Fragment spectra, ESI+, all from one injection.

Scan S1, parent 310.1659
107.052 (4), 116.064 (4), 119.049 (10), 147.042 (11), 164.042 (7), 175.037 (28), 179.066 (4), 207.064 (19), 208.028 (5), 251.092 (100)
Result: [M]+, C16H24NO5, O(C)c1cc(C=CC(=O)OCC[N+](C)(C)C)cc(OC)c1O, Sinapine [level 2]. Compound class: Phenylpropanoids and polyketides / Cinnamic acids and derivatives. tR 0.7 min.
Assigned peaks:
- 119.049: C8H7O+
- 251.092: C13H15O5+ (loss of C3H9N)

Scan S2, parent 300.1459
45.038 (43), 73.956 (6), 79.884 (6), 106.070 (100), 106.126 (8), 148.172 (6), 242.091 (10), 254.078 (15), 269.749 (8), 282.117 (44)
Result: Unknown. tR 0.8 min.

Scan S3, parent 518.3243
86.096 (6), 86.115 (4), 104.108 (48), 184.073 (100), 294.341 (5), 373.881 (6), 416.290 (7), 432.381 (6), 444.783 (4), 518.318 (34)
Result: Level 3: LPC 18:3 | C26H48NO7P | [M+H]+. The chain is known only by its carbons and double bonds. tR 1.1 min.
Assigned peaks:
- 86.096: C5H12N+
- 104.108: C5H14NO+
- 184.073: C5H15NO4P+

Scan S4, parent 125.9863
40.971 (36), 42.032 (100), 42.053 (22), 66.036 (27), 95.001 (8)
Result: Unknown. tR 1.2 min.

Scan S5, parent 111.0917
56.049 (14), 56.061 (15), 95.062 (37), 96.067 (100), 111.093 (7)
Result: Composition C6H11N2+; not identified further. Estimated probability 1.00. tR 1.3 min.
Assigned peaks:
- 56.049: C3H6N+ (loss of C3H5N)

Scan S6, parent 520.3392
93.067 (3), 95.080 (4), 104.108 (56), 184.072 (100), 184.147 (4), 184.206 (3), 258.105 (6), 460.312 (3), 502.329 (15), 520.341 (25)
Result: LPC 18:2, C26H50NO7P, [M+H]+; lysophosphatidylcholine by its class-specific fragments. tR 1.4 min.
Assigned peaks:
- 104.108: C5H14NO+
- 184.072: C5H15NO4P+
- 502.329: C26H49NO6P+ (loss of H2O)
- 520.341: C26H51NO7P+ (precursor)

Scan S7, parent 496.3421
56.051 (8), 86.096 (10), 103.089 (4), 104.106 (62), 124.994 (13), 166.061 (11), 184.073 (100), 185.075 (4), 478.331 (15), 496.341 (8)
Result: C24H50NO7P, seen as [M+H]+: LPC 16:0. Class: lysophosphatidylcholine. tR 1.6 min.
Assigned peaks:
- 86.096: C5H12N+
- 184.073: C5H15NO4P+
- 478.331: C24H49NO6P+ (loss of H2O)
- 496.341: C24H51NO7P+ (precursor)

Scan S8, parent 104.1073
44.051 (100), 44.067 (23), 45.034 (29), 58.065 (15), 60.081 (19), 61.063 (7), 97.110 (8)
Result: Composition C5H14NO+; not identified further. Likely class: Organonitrogen compounds. Possibly formed in the source. Estimated probability 1.00. tR 1.6 min.
Assigned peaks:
- 44.051: C2H6N+ (loss of C3H8O)
- 45.034: C2H5O+ (loss of C3H9N)
- 58.065: C3H8N+ (loss of C2H6O)
- 60.081: C3H10N+ (loss of C2H4O)

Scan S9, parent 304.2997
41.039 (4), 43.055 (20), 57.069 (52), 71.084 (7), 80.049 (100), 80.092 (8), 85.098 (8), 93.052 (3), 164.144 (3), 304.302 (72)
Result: Cetylpyridinium, CCCCCCCCCCCCCCCC[n+]1ccccc1 or a close isomer (C21H38N, [M]+). Likely class: Pyridines and derivatives. Estimated probability 0.95. tR 1.7 min.
Chance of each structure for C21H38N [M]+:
- Cetylpyridinium, CCCCCCCCCCCCCCCC[n+]1ccccc1 95%
- something else 5%
Assigned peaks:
- 43.055: C3H7+
- 57.069: C4H9+
- 80.049: C5H6N+
- 304.302: C21H38N+ (precursor)

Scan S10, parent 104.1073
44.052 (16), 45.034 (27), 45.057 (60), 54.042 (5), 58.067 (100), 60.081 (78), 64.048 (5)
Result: [M]+ of Choline (C5H14NO); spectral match. C(CO)[N+](C)(C)C. (Organic nitrogen compounds / Organonitrogen compounds). tR 1.9 min.
Assigned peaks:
- 45.034: C2H5O+ (loss of C3H9N)
- 60.081: C3H10N+ protonated trimethylamine

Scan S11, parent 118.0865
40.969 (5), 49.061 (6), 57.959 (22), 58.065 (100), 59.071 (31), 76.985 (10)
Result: Composition C5H12NO2+; not identified further. Likely class: Carboxylic acids and derivatives. Estimated probability 1.00. tR 2.2 min.
Assigned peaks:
- 58.065: C3H8N+ (loss of C2H4O2)

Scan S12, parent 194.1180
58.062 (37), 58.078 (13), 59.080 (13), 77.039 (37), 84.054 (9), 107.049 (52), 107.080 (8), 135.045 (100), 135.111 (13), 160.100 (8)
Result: Composition C11H16NO2+; not identified further. Estimated probability 1.00. tR 2.2 min.
Assigned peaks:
- 77.039: C6H5+
- 107.049: C7H7O+ (loss of C4H9NO)
- 135.045: C8H7O2+ (loss of C3H9N)

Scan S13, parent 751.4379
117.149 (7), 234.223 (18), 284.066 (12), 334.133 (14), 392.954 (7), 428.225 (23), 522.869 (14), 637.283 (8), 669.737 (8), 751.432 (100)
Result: Not annotated. tR 2.6 min.

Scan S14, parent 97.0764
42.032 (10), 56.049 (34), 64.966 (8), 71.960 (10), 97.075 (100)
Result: Composition C5H9N2+; not identified further. Estimated probability 0.98. tR 2.7 min.
Assigned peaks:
- 56.049: C3H6N+ (loss of C2H3N)
- 97.075: C5H9N2+ (precursor)

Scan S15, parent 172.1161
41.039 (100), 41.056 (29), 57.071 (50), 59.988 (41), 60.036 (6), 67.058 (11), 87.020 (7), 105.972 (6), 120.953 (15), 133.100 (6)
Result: Composition C9H18NS+; not identified further. Estimated probability 0.96. tR 3.2 min.
Assigned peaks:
- 41.039: C3H5+
- 57.071: C4H9+

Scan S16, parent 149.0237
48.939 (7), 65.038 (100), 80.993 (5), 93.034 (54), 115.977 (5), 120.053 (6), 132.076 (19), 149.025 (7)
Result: Composition C8H5O3+; not identified further. Estimated probability 1.00. tR 3.5 min.
Assigned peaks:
- 65.038: C5H5+ (loss of C3O3)
- 93.034: C6H5O+ (loss of C2O2)
- 149.025: C8H5O3+ (precursor)

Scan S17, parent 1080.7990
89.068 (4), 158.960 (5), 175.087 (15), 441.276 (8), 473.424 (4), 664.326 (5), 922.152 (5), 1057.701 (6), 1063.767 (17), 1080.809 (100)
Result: Unknown. tR 3.5 min.

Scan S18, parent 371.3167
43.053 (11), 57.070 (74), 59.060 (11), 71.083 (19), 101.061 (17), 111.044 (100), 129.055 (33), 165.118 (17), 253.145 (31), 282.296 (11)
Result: Composition C22H43O4+; not identified further. Estimated probability 0.99. tR 3.5 min.
Assigned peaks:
- 43.053: C3H7+
- 57.070: C4H9+
- 101.061: C5H9O2+
- 111.044: C6H7O2+
- 129.055: C6H9O3+

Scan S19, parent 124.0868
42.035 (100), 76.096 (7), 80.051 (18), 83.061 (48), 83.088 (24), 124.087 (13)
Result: Composition C6H10N3+; not identified further. Likely class: Organonitrogen compounds. Estimated probability 1.00. tR 3.9 min.
Assigned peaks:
- 42.035: C2H4N+ (loss of C4H6N2)
- 83.061: C4H7N2+ (loss of C2H3N)
- 124.087: C6H10N3+ (precursor)

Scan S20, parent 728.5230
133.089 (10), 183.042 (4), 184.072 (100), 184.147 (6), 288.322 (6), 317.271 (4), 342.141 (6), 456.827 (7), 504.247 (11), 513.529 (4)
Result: Level 3: PC 32:3 | C40H74NO8P | [M+H]+. tR 4.1 min.
Assigned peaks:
- 184.072: C9H12O4+•

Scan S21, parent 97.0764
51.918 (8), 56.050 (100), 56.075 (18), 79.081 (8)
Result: Composition C5H9N2+; not identified further. Estimated probability 0.97. tR 4.2 min.
Assigned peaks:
- 56.050: C3H6N+ (loss of C2H3N)

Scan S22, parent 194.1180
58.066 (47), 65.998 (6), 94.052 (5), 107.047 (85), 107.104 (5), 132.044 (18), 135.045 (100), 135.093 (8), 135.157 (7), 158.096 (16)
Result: Composition C11H16NO2+; not identified further. Estimated probability 1.00. tR 4.3 min.
Assigned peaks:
- 58.066: C3H8N+
- 65.998: C3NO+
- 132.044: C8H6NO+ (loss of C3H10O)
- 135.045: C8H7O2+ (loss of C3H9N)
- 158.096: C11H12N+ (loss of 2 H2O)

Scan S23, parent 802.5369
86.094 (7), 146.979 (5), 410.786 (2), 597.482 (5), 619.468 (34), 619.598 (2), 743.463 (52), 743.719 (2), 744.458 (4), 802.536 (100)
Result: Ion C44H78NNaO8P+, likely [M+Na]+ of C44H78NO8P; structure open. Likely class: Glycerophospholipids. Estimated probability 0.93. tR 4.3 min.
Assigned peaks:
- 743.463: C41H69NaO8P+ (loss of C3H9N)
- 744.458: C40H68NNaO8P+ (loss of C4H10)
- 802.536: C44H78NNaO8P+ (precursor)

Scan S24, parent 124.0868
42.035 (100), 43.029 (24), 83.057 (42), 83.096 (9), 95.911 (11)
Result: Composition C6H10N3+; not identified further. Likely class: Organonitrogen compounds. Estimated probability 1.00. tR 4.5 min.
Assigned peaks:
- 42.035: C2H4N+ (loss of C4H6N2)

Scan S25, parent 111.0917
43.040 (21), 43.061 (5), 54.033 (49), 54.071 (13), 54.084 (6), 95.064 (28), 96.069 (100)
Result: Composition C6H11N2+; not identified further. Estimated probability 0.99. tR 4.6 min.
Assigned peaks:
- 54.033: C3H4N+ (loss of C3H7N)

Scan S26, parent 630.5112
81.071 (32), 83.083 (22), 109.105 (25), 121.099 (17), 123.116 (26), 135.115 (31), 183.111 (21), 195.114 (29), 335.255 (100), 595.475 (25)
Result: Lipid: DG 18:3_18:3 (C39H64O5, [M+NH4]+). tR 5.1 min.
Assigned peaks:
- 81.071: C6H9+
- 123.116: C9H15+
- 595.475: C39H63O4+ (loss of H2O + NH3)

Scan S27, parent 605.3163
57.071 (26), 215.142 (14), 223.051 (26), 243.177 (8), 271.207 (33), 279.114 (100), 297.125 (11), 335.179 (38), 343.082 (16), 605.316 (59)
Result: Formula C33H50O6P2, ion [M+H]+. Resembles Bis (2,4-di-tert-butylphenyl) pentaerythritol diphosphite (CC(C)(C)c1ccc(OP2OCC3(CO2)COP(Oc2ccc(C(C)(C)C)cc2C(C)(C)C)OC3)c(C(C)(C)C)c1) but not peak for peak; possibly an isomer. tR 5.3 min.
Assigned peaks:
- 215.142: C15H19O+
- 271.207: C19H27O+
- 279.114: C15H20O3P+
- 335.179: C19H28O3P+
- 605.316: C33H51O6P2+ (precursor)

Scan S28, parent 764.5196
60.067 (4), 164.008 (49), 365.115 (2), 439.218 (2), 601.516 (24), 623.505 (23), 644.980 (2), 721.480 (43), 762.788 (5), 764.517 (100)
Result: Ion C41H76NNaO8P+, likely [M+Na]+ of C41H76NO8P; structure open. Likely class: Glycerophospholipids. Estimated probability 0.95. tR 5.3 min.
Assigned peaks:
- 164.008: C2H8NNaO4P+
- 721.480: C39H71NaO8P+ (loss of C2H5N)
- 764.517: C41H76NNaO8P+ (precursor)

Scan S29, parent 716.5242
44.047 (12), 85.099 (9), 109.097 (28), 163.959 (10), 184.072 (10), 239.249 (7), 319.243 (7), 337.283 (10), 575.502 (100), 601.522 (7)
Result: Composition C39H75NO8P+; not identified further. Likely class: Glycerophospholipids. Estimated probability 0.99. tR 5.4 min.
Assigned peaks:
- 319.243: C24H31+
- 575.502: C37H67O4+

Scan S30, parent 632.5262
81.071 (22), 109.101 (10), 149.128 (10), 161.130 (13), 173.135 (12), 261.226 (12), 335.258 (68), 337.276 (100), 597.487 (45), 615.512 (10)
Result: Lipid: DG 18:2_18:3 (C39H66O5, [M+NH4]+). tR 5.5 min.
Assigned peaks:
- 81.071: C6H9+
- 109.101: C8H13+
- 335.258: C21H35O3+
- 337.276: C21H37O3+
- 597.487: C39H65O4+ (loss of H2O + NH3)

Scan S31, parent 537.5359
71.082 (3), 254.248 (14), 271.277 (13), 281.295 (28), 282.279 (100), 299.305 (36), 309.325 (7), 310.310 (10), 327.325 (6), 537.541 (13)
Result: Ion C34H69N2O2+, likely [M+H]+ of C34H68N2O2; structure open. Likely class: Fatty Acyls. Estimated probability 0.98. tR 6.0 min.
Chance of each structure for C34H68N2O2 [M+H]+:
- N-[2-(hexadecanoylamino)ethyl]hexadecanamide, CCCCCCCCCCCCCCCC(=O)NCCNC(=O)CCCCCCCCCCCCCCC 51%
- CCCCCCCCCCCCCCCCCC(=O)NCCNC(=O)CCCCCCCCCCCCC (in silico) 4%
- something else 45%
Assigned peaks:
- 254.248: C16H32NO+
- 281.295: C18H37N2+
- 282.279: C18H36NO+
- 299.305: C18H39N2O+
- 309.325: C20H41N2+
- 310.310: C20H40NO+
- 327.325: C21H43O2+
- 537.541: C34H69N2O2+ (precursor)

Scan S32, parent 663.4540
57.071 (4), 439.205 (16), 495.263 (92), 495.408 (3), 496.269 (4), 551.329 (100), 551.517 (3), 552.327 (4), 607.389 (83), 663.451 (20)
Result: Tris(2,4-di-tert-butylphenyl)phosphate, C42H63O4P, [M+H]+, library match (level 2). SMILES CC(C)(C)c1ccc(OP(=O)(Oc2ccc(C(C)(C)C)cc2C(C)(C)C)Oc2ccc(C(C)(C)C)cc2C(C)(C)C)c(C(C)(C)C)c1. Class: Organic acids and derivatives / Organic phosphoric acids and derivatives. tR 6.0 min.
Assigned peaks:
- 439.205: C26H32O4P+
- 551.329: C34H48O4P+
- 607.389: C38H56O4P+ (loss of C4H8)
- 663.451: C42H64O4P+ (precursor)

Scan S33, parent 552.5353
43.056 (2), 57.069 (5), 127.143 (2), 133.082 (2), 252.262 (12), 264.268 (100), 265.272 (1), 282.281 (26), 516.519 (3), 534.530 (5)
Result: Cer 18:1;O2/17:0, C35H69NO3, [M+H]+; ceramide by its class-specific fragments. tR 6.1 min.
Assigned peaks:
- 57.069: C4H9+
- 264.268: C18H34N+
- 282.281: C18H36NO+

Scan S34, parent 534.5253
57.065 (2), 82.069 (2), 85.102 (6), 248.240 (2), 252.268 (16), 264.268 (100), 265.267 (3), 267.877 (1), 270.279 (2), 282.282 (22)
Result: Level 3: Cer 18:1;O2/17:0 | C35H69NO3 | [M+H-H2O]+. tR 6.1 min.
Assigned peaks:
- 85.102: C6H13+
- 252.268: C17H34N+
- 264.268: C18H34N+

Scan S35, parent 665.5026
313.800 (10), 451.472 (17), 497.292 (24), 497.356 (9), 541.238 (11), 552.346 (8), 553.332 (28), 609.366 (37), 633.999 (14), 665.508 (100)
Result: No annotation. tR 6.2 min.

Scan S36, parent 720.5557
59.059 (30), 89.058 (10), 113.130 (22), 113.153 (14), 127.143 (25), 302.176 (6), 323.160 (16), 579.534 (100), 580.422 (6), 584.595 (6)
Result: Level 3: PE 34:0 | C39H78NO8P | [M+H]+. tR 6.5 min.
Assigned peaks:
- 302.176: C18H24NO3+
- 579.534: C37H71O4+
- 584.595: C37H78NO3+

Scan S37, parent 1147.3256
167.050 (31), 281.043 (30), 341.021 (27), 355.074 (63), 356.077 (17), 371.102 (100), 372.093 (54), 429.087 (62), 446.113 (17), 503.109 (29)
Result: No confident match or formula. tR 6.8 min.

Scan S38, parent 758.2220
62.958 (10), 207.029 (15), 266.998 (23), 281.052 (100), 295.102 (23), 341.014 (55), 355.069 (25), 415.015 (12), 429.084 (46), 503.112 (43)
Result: Not annotated. tR 7.0 min.

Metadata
Species: Arabidopsis thaliana
This injection: method: Q-TOF positive MS/MS; genotype: transgenic line 111 (introduced gene)
Data set: Metabolomics Workbench ST000320 - GNPS - Single treatment gene impact on Arabidopsis metabolites
Accession: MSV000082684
